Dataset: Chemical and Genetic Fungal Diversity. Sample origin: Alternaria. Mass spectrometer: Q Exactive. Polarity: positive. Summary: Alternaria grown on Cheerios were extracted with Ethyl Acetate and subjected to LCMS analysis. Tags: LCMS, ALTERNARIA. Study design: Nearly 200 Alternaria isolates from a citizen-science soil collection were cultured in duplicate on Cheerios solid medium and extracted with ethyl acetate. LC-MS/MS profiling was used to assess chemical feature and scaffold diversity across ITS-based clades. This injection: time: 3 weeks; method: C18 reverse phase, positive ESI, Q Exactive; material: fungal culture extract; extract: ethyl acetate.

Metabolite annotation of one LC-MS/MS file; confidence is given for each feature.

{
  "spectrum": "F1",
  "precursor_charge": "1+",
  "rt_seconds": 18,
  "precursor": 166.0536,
  "peaks": [[74.0237,100.0,"C2H4NO2+ loss of C3H8OS"],[69.0336,28.8],[120.0808,27.7],[166.0516,27.2,"C5H12NO3S+ (precursor)"],[75.0264,26.3],[84.9597,23.3],[56.0498,21.7,"C3H6N+"],[102.0550,18.3,"C4H8NO2+ loss of CH4OS"],[149.0267,17.2,"C5H9O3S+ loss of NH3"],[85.0284,12.0],[124.0394,10.2],[83.0491,9.1],[123.0441,8.5],[111.0441,7.2],[99.0441,7.0],[57.0338,7.0],[129.0546,5.7],[102.9703,5.5],[147.0651,5.5],[61.0287,5.1],[103.0391,3.8],[81.0336,3.4]]
}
Formula C5H11NO3S, ion [M+H]+. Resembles Methionine sulfoxide (CS(=O)CCC(N)C(=O)O) but not peak for peak; possibly an isomer. Belongs to Organic acids and derivatives > Carboxylic acids and derivatives.

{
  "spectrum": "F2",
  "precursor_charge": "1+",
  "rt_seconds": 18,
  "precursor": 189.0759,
  "peaks": [[69.0336,100.0,"C4H5O+"],[129.0546,95.2,"C6H9O3+ loss of C2H4O2"],[83.0491,68.8,"C5H7O+"],[99.0441,39.5,"C5H7O2+ loss of C3H6O3"],[111.0441,34.3,"C6H7O2+ loss of C2H6O3"],[189.0764,28.6,"C8H13O5+ (precursor)"],[61.0287,18.7,"C2H5O2+"],[147.0652,12.2,"C6H11O4+ loss of C2H2O"],[85.0284,10.6,"C4H5O2+"],[55.0546,9.4,"C4H7+"],[81.0336,8.9,"C5H5O+"],[72.0808,8.4],[86.0964,8.3],[71.0492,7.7,"C4H7O+"],[130.0499,4.0],[57.0338,3.3],[70.0369,3.0],[53.0390,2.9],[130.0584,2.8],[126.0914,2.6],[98.0601,2.0]]
}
The ion is C8H13O5+. Confidence 1.00.
Chance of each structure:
Isosorbide-2-acetate, CC(=O)OC1COC2C(O)COC12 as [M+H]+: 0.08
CC(=O)OC1COC(CO)C(O)C1O as [M+H-H2O]+: 0.07
other: 0.85

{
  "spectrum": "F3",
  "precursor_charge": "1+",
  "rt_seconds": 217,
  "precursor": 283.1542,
  "peaks": [[265.1437,100.0,"C15H21O4+ loss of H2O"],[137.0598,55.8,"C8H9O2+"],[193.1224,38.1,"C12H17O2+ loss of C3H6O3"],[219.1136,26.1],[163.0502,21.5],[147.1169,21.1,"C11H15+"],[175.1119,18.1,"C12H15O+"],[265.0715,13.9],[145.1012,12.4,"C11H13+"],[205.1222,12.1,"C13H17O2+ loss of C2H6O3"],[217.1224,10.5,"C14H17O2+ loss of CH6O3"],[247.1336,10.1,"C15H19O3+ loss of 2 H2O"],[266.1476,10.1],[151.0503,8.2],[220.1167,8.1],[69.0699,7.5,"C5H9+"],[209.0446,7.0],[236.1400,7.0],[107.0855,6.6,"C8H11+"],[81.0700,6.2,"C6H9+"],[115.0391,6.1,"C5H7O3+"],[95.0855,6.0,"C7H11+"]]
}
The ion is C15H23O5+. Confidence 0.99.

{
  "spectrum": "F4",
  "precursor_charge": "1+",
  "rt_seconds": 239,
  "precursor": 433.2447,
  "peaks": [[150.0915,100.0,"C9H12NO+"],[143.0817,60.6,"C6H11N2O2+"],[320.1606,29.0,"C16H22N3O4+"],[58.0655,27.4,"C3H8N+"],[115.0867,20.8,"C5H11N2O+"],[238.1553,20.3,"C12H20N3O2+"],[235.1080,14.8,"C12H15N2O3+"],[415.1674,8.7],[256.1659,6.5,"C12H22N3O3+"],[272.0809,6.5],[345.1812,6.5,"C19H25N2O4+ loss of C3H8N2O"],[151.0949,5.4],[178.0864,5.1,"C10H12NO2+"],[210.1602,4.8,"C11H20N3O+"],[330.1814,4.2,"C18H24N3O3+"],[199.1446,3.9],[196.0970,3.7],[198.1127,3.6],[321.1638,3.4],[171.1493,3.2],[392.0667,3.2],[207.1135,3.1]]
}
Likely formula C22H32N4O5 ([M+H]+, ion C22H33N4O5+). Likely class: Carboxylic acids and derivatives. Confidence 0.99.
Chance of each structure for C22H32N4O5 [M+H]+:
CC(C)CC1NC(=O)C(C)N(C)C(=O)CNC(=O)C(C(O)c2ccccc2)N(C)C1=O: 0.06
CC(C)CC1NC(=O)C(C)N(C)C(=O)CNC(=O)C(Cc2ccc(O)cc2)N(C)C1=O (in silico): 0.04
other: 0.90

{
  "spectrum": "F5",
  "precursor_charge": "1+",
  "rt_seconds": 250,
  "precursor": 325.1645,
  "peaks": [[153.0547,100.0,"C8H9O3+"],[193.0861,46.1,"C11H13O3+"],[139.0390,25.7,"C7H7O3+"],[229.1225,17.7,"C15H17O2+ loss of C2H8O4"],[81.0700,15.7,"C6H9+"],[161.0598,13.6,"C10H9O2+"],[179.0704,12.6,"C10H11O3+"],[257.1173,10.9,"C16H17O3+ loss of CH8O3"],[201.0912,10.2],[123.0441,10.2,"C7H7O2+"],[173.0962,9.8,"C12H13O+"],[289.1437,9.5,"C17H21O4+ loss of 2 H2O"],[95.0856,9.2,"C7H11+"],[247.1331,9.1,"C15H19O3+ loss of C2H6O3"],[211.1113,8.8,"C15H15O+"],[201.1273,8.6,"C14H17O+"],[261.1484,8.1,"C16H21O3+ loss of CH2O2 + H2O"],[307.1550,7.8,"C17H23O5+ loss of H2O"],[233.1170,7.2,"C14H17O3+ loss of C3H8O3"],[283.1655,7.0],[251.1272,6.8,"C14H19O4+ loss of C3H6O2"],[93.0699,6.8,"C7H9+"]]
}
Likely formula C17H24O6 ([M+H]+, ion C17H25O6+). Confidence 0.83.
